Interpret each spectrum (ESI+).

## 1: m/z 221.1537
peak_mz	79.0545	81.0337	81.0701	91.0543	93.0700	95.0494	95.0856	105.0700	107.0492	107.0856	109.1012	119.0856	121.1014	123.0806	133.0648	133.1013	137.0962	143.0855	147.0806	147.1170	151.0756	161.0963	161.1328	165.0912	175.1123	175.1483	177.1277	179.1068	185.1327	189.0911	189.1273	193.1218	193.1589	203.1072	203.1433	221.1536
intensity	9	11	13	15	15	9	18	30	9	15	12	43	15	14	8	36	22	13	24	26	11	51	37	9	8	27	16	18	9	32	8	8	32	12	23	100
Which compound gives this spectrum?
Composition C14H21O2+; not identified further. Confidence 1.00. Retention time: 596 s.
Peak assignments: m/z 79.0545 C6H7+; m/z 81.0337 C5H5O+; m/z 81.0701 C6H9+; m/z 91.0543 C7H7+; m/z 93.0700 C7H9+; m/z 95.0494 C6H7O+; m/z 95.0856 C7H11+; m/z 105.0700 C8H9+; m/z 107.0492 C7H7O+; m/z 107.0856 C8H11+; m/z 109.1012 C8H13+; m/z 119.0856 C9H11+; m/z 121.1014 C9H13+; m/z 123.0806 C8H11O+; m/z 133.0648 C9H9O+; m/z 133.1013 C10H13+; m/z 137.0962 C9H13O+; m/z 143.0855 C11H11+; m/z 147.0806 C10H11O+; m/z 147.1170 C11H15+; m/z 151.0756 C9H11O2+; m/z 161.0963 C11H13O+; m/z 161.1328 C12H17+; m/z 165.0912 C10H13O2+; m/z 175.1123 C12H15O+; m/z 175.1483 C13H19+; m/z 177.1277 C12H17O+; m/z 179.1068 C11H15O2+; m/z 185.1327 C14H17+; m/z 189.1273 C13H17O+; m/z 193.1218 C12H17O2+; m/z 193.1589 C13H21O+; m/z 203.1433 C14H19O+; m/z 221.1536 C14H21O2+ precursor

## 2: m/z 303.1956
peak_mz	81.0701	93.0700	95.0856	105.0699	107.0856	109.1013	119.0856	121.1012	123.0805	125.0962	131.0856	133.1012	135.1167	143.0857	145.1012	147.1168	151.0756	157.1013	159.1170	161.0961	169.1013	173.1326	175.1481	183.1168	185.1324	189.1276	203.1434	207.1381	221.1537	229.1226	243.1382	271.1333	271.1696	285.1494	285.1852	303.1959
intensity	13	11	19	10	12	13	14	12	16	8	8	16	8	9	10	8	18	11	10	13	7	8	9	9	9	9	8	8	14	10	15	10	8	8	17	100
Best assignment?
Composition C19H27O3+; not identified further. Confidence 1.00. Retention time: 598 s.
Peak assignments: m/z 81.0701 C6H9+; m/z 93.0700 C7H9+; m/z 95.0856 C7H11+; m/z 105.0699 C8H9+; m/z 107.0856 C8H11+; m/z 109.1013 C8H13+; m/z 119.0856 C9H11+; m/z 121.1012 C9H13+; m/z 123.0805 C8H11O+; m/z 125.0962 C8H13O+; m/z 131.0856 C10H11+; m/z 133.1012 C10H13+; m/z 135.1167 C10H15+; m/z 143.0857 C11H11+; m/z 145.1012 C11H13+; m/z 147.1168 C11H15+; m/z 151.0756 C9H11O2+; m/z 157.1013 C12H13+; m/z 159.1170 C12H15+; m/z 161.0961 C11H13O+; m/z 169.1013 C13H13+; m/z 173.1326 C13H17+; m/z 175.1481 C13H19+; m/z 183.1168 C14H15+; m/z 185.1324 C14H17+; m/z 189.1276 C13H17O+; m/z 203.1434 C14H19O+; m/z 207.1381 C13H19O2+; m/z 221.1537 C14H21O2+; m/z 229.1226 C15H17O2+; m/z 243.1382 C16H19O2+; m/z 271.1696 C18H23O2+; m/z 285.1852 C19H25O2+; m/z 303.1959 C19H27O3+ precursor

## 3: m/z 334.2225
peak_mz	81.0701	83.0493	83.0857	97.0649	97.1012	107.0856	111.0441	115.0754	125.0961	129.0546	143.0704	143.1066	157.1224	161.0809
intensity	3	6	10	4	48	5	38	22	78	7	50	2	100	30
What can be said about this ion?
Composition C16H32NO6+; not identified further. Class: Fatty Acyls. Confidence 1.00. Retention time: 599 s.
Peak assignments: m/z 83.0493 C5H7O+; m/z 83.0857 C6H11+; m/z 97.1012 C7H13+; m/z 107.0856 C8H11+; m/z 111.0441 C6H7O2+; m/z 115.0754 C6H11O2+; m/z 125.0961 C8H13O+; m/z 129.0546 C6H9O3+; m/z 143.0704 C7H11O3+; m/z 157.1224 C9H17O2+; m/z 161.0809 C7H13O4+

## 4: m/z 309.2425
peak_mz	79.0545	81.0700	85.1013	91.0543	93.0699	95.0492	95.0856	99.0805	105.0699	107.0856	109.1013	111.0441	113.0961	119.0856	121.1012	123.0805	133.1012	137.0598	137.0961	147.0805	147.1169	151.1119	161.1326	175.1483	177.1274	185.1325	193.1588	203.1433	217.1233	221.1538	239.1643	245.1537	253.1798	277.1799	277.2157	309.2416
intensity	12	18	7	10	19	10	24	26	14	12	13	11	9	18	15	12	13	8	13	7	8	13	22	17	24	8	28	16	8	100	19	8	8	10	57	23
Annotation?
Composition C19H33O3+; not identified further. Confidence 1.00. Retention time: 600 s.
Peak assignments: m/z 79.0545 C6H7+; m/z 81.0700 C6H9+; m/z 85.1013 C6H13+; m/z 91.0543 C7H7+; m/z 93.0699 C7H9+; m/z 95.0492 C6H7O+; m/z 95.0856 C7H11+; m/z 99.0805 C6H11O+; m/z 105.0699 C8H9+; m/z 107.0856 C8H11+; m/z 109.1013 C8H13+; m/z 111.0441 C6H7O2+; m/z 113.0961 C7H13O+; m/z 119.0856 C9H11+; m/z 121.1012 C9H13+; m/z 123.0805 C8H11O+; m/z 133.1012 C10H13+; m/z 137.0598 C8H9O2+; m/z 137.0961 C9H13O+; m/z 147.0805 C10H11O+; m/z 147.1169 C11H15+; m/z 151.1119 C10H15O+; m/z 161.1326 C12H17+; m/z 175.1483 C13H19+; m/z 177.1274 C12H17O+; m/z 193.1588 C13H21O+; m/z 221.1538 C14H21O2+; m/z 239.1643 C14H23O3+; m/z 253.1798 C15H25O3+; m/z 277.2157 C18H29O2+; m/z 309.2416 C19H33O3+ precursor

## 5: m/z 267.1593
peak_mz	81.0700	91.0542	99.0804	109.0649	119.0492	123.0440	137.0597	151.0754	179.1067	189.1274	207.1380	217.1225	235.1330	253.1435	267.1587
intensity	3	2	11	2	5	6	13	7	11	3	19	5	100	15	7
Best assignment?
Likely formula C15H22O4 ([M+H]+, ion C15H23O4+). Confidence 0.96. Retention time: 601 s.
Peak assignments: m/z 99.0804 C6H11O+; m/z 119.0492 C8H7O+; m/z 123.0440 C7H7O2+; m/z 137.0597 C8H9O2+; m/z 151.0754 C9H11O2+; m/z 179.1067 C11H15O2+; m/z 207.1380 C13H19O2+; m/z 217.1225 C14H17O2+; m/z 235.1330 C14H19O3+; m/z 253.1435 C14H21O4+; m/z 267.1587 C15H23O4+ precursor

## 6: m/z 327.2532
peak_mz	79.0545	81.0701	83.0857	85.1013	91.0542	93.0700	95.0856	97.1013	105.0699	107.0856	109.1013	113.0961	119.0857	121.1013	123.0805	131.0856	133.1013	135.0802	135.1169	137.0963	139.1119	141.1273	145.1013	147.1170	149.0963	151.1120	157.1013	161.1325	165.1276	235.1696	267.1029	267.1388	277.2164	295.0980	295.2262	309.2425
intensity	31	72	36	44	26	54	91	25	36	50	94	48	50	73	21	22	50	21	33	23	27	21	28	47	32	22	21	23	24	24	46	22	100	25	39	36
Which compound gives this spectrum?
Composition C19H35O4+; not identified further. Class: Fatty Acyls. Confidence 1.00. Retention time: 602 s.
Peak assignments: m/z 79.0545 C6H7+; m/z 81.0701 C6H9+; m/z 83.0857 C6H11+; m/z 85.1013 C6H13+; m/z 91.0542 C7H7+; m/z 93.0700 C7H9+; m/z 95.0856 C7H11+; m/z 97.1013 C7H13+; m/z 105.0699 C8H9+; m/z 107.0856 C8H11+; m/z 109.1013 C8H13+; m/z 113.0961 C7H13O+; m/z 119.0857 C9H11+; m/z 121.1013 C9H13+; m/z 123.0805 C8H11O+; m/z 131.0856 C10H11+; m/z 133.1013 C10H13+; m/z 135.0802 C9H11O+; m/z 135.1169 C10H15+; m/z 137.0963 C9H13O+; m/z 139.1119 C9H15O+; m/z 141.1273 C9H17O+; m/z 145.1013 C11H13+; m/z 147.1170 C11H15+; m/z 149.0963 C10H13O+; m/z 151.1120 C10H15O+; m/z 157.1013 C12H13+; m/z 161.1325 C12H17+; m/z 165.1276 C11H17O+; m/z 277.2164 C18H29O2+; m/z 295.2262 C18H31O3+; m/z 309.2425 C19H33O3+

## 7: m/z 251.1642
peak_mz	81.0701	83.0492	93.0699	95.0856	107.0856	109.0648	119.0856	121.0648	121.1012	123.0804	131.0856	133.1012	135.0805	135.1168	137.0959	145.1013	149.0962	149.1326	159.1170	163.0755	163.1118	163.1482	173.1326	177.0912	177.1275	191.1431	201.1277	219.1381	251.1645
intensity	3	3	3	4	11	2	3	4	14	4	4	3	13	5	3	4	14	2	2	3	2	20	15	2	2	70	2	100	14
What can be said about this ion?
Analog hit: Canangalia H | COC(=O)C=C(C)CCC1C(C)(O)CCC(O)C1(C)C | [M+H-2H2O]+ | delta +1.9793 | +O -CH2. 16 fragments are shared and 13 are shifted. That gives C15H23O3+. The link is tentative. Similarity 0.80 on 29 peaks. Retention time: 603 s.
Peak assignments: m/z 81.0701 C6H9+; m/z 83.0492 C5H7O+; m/z 93.0699 C7H9+; m/z 95.0856 C7H11+; m/z 107.0856 C8H11+; m/z 109.0648 C7H9O+; m/z 119.0856 C9H11+; m/z 121.0648 C8H9O+; m/z 121.1012 C9H13+; m/z 123.0804 C8H11O+; m/z 133.1012 C10H13+; m/z 135.0805 C9H11O+; m/z 135.1168 C10H15+; m/z 137.0959 C9H13O+; m/z 145.1013 C11H13+; m/z 149.0962 C10H13O+; m/z 159.1170 C12H15+; m/z 163.0755 C10H11O2+; m/z 163.1118 C11H15O+; m/z 173.1326 C13H17+; m/z 177.0912 C11H13O2+; m/z 177.1275 C12H17O+; m/z 191.1431 C13H19O+; m/z 201.1277 C14H17O+; m/z 219.1381 C14H19O2+; m/z 251.1645 C15H23O3+ precursor

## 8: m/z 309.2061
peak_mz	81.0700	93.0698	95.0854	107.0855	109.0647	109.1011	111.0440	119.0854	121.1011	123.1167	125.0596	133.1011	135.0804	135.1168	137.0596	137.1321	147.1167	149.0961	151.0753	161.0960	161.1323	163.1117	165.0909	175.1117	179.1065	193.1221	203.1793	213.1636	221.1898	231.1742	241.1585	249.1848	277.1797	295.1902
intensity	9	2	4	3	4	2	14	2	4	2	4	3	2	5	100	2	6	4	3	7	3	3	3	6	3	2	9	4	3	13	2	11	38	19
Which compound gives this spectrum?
Composition C18H29O4+; not identified further. Confidence 0.98. Retention time: 604 s.
Peak assignments: m/z 81.0700 C6H9+; m/z 111.0440 C6H7O2+; m/z 135.1168 C10H15+; m/z 137.0596 C8H9O2+; m/z 147.1167 C11H15+; m/z 149.0961 C10H13O+; m/z 161.0960 C11H13O+; m/z 175.1117 C12H15O+; m/z 203.1793 C15H23+; m/z 213.1636 C16H21+; m/z 231.1742 C16H23O+; m/z 249.1848 C16H25O2+; m/z 277.1797 C17H25O3+; m/z 295.1902 C17H27O4+

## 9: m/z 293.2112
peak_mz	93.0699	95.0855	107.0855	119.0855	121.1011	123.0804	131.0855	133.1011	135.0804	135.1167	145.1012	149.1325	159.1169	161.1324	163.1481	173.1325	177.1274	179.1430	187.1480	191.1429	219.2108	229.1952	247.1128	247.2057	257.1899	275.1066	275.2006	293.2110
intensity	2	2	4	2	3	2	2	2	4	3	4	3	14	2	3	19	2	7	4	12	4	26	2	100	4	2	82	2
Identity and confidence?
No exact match. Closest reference: 3,4-Dimethyl-5-pentyl-2-furanpropanoic acid, CCCCCc1oc(CCC(=O)O)c(C)c1C ([M+H]+ 239.1642), shifted by +54.0470 (+C4H6). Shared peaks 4, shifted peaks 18. That gives C18H28O3 ([M+H]+). Treat the relationship as a lead only. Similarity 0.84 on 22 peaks. Retention time: 606 s.
Peak assignments: m/z 93.0699 C7H9+; m/z 95.0855 C7H11+; m/z 107.0855 C8H11+; m/z 119.0855 C9H11+; m/z 121.1011 C9H13+; m/z 123.0804 C8H11O+; m/z 133.1011 C10H13+; m/z 135.1167 C10H15+; m/z 145.1012 C11H13+; m/z 149.1325 C11H17+; m/z 159.1169 C12H15+; m/z 161.1324 C12H17+; m/z 163.1481 C12H19+; m/z 173.1325 C13H17+; m/z 177.1274 C12H17O+; m/z 187.1480 C14H19+; m/z 191.1429 C13H19O+; m/z 229.1952 C17H25+; m/z 247.2057 C17H27O+; m/z 257.1899 C18H25O+; m/z 275.2006 C18H27O2+; m/z 293.2110 C18H29O3+ precursor

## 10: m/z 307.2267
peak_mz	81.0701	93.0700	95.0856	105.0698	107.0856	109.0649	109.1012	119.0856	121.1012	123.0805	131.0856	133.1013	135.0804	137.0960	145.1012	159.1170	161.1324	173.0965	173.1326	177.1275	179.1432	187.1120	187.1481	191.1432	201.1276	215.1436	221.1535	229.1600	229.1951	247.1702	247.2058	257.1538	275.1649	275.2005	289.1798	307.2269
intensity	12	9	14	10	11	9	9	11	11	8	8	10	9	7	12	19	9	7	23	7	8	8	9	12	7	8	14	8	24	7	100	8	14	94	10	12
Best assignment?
Composition C19H31O3+; not identified further. Confidence 1.00. Retention time: 607 s.
Peak assignments: m/z 81.0701 C6H9+; m/z 93.0700 C7H9+; m/z 95.0856 C7H11+; m/z 105.0698 C8H9+; m/z 107.0856 C8H11+; m/z 109.0649 C7H9O+; m/z 109.1012 C8H13+; m/z 119.0856 C9H11+; m/z 121.1012 C9H13+; m/z 123.0805 C8H11O+; m/z 131.0856 C10H11+; m/z 133.1013 C10H13+; m/z 135.0804 C9H11O+; m/z 137.0960 C9H13O+; m/z 145.1012 C11H13+; m/z 159.1170 C12H15+; m/z 161.1324 C12H17+; m/z 173.1326 C13H17+; m/z 177.1275 C12H17O+; m/z 179.1432 C12H19O+; m/z 187.1481 C14H19+; m/z 191.1432 C13H19O+; m/z 221.1535 C14H21O2+; m/z 229.1951 C17H25+; m/z 247.1702 C16H23O2+; m/z 247.2058 C17H27O+; m/z 275.2005 C18H27O2+; m/z 307.2269 C19H31O3+ precursor

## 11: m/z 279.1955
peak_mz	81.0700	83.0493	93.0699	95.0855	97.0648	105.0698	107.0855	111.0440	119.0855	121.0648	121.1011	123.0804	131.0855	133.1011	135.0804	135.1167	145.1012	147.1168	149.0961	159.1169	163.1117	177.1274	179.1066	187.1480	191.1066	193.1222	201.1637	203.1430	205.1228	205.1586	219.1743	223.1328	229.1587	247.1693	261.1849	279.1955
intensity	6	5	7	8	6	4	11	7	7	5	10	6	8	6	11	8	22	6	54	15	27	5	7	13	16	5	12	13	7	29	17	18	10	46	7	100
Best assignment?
Composition C17H27O3+; not identified further. Confidence 1.00. Retention time: 608 s.
Peak assignments: m/z 81.0700 C6H9+; m/z 83.0493 C5H7O+; m/z 93.0699 C7H9+; m/z 95.0855 C7H11+; m/z 97.0648 C6H9O+; m/z 105.0698 C8H9+; m/z 107.0855 C8H11+; m/z 111.0440 C6H7O2+; m/z 119.0855 C9H11+; m/z 121.0648 C8H9O+; m/z 121.1011 C9H13+; m/z 123.0804 C8H11O+; m/z 131.0855 C10H11+; m/z 133.1011 C10H13+; m/z 135.0804 C9H11O+; m/z 135.1167 C10H15+; m/z 145.1012 C11H13+; m/z 147.1168 C11H15+; m/z 149.0961 C10H13O+; m/z 159.1169 C12H15+; m/z 163.1117 C11H15O+; m/z 177.1274 C12H17O+; m/z 179.1066 C11H15O2+; m/z 187.1480 C14H19+; m/z 191.1066 C12H15O2+; m/z 193.1222 C12H17O2+; m/z 201.1637 C15H21+; m/z 203.1430 C14H19O+; m/z 205.1228 C13H17O2+; m/z 205.1586 C14H21O+; m/z 219.1743 C15H23O+; m/z 223.1328 C13H19O3+; m/z 229.1587 C16H21O+; m/z 247.1693 C16H23O2+; m/z 261.1849 C17H25O2+; m/z 279.1955 C17H27O3+ precursor

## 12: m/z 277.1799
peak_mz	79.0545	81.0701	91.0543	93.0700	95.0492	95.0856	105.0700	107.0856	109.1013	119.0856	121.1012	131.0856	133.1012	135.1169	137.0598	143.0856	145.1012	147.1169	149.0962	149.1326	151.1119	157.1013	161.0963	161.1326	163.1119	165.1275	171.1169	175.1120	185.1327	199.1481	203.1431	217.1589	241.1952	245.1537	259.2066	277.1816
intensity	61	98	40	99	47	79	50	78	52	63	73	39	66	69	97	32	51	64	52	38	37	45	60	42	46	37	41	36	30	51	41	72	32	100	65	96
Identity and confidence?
Composition C17H25O3+; not identified further. Confidence 1.00. Retention time: 609 s.
Peak assignments: m/z 79.0545 C6H7+; m/z 81.0701 C6H9+; m/z 91.0543 C7H7+; m/z 93.0700 C7H9+; m/z 95.0492 C6H7O+; m/z 95.0856 C7H11+; m/z 105.0700 C8H9+; m/z 107.0856 C8H11+; m/z 109.1013 C8H13+; m/z 119.0856 C9H11+; m/z 121.1012 C9H13+; m/z 131.0856 C10H11+; m/z 133.1012 C10H13+; m/z 135.1169 C10H15+; m/z 137.0598 C8H9O2+; m/z 143.0856 C11H11+; m/z 145.1012 C11H13+; m/z 147.1169 C11H15+; m/z 149.0962 C10H13O+; m/z 149.1326 C11H17+; m/z 151.1119 C10H15O+; m/z 157.1013 C12H13+; m/z 161.0963 C11H13O+; m/z 161.1326 C12H17+; m/z 163.1119 C11H15O+; m/z 165.1275 C11H17O+; m/z 171.1169 C13H15+; m/z 175.1120 C12H15O+; m/z 185.1327 C14H17+; m/z 199.1481 C15H19+; m/z 203.1431 C14H19O+; m/z 217.1589 C15H21O+; m/z 245.1537 C16H21O2+; m/z 277.1816 C17H25O3+ precursor

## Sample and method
Source given for the study: environmental samples
Instrument: Q Exactive
Study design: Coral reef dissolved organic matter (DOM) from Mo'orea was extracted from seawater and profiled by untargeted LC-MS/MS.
Setting: coral reef, Mo'orea
Method: Q Exactive LC-MS/MS, PPL extract
Material: seawater DOM (PPL extract)
Project: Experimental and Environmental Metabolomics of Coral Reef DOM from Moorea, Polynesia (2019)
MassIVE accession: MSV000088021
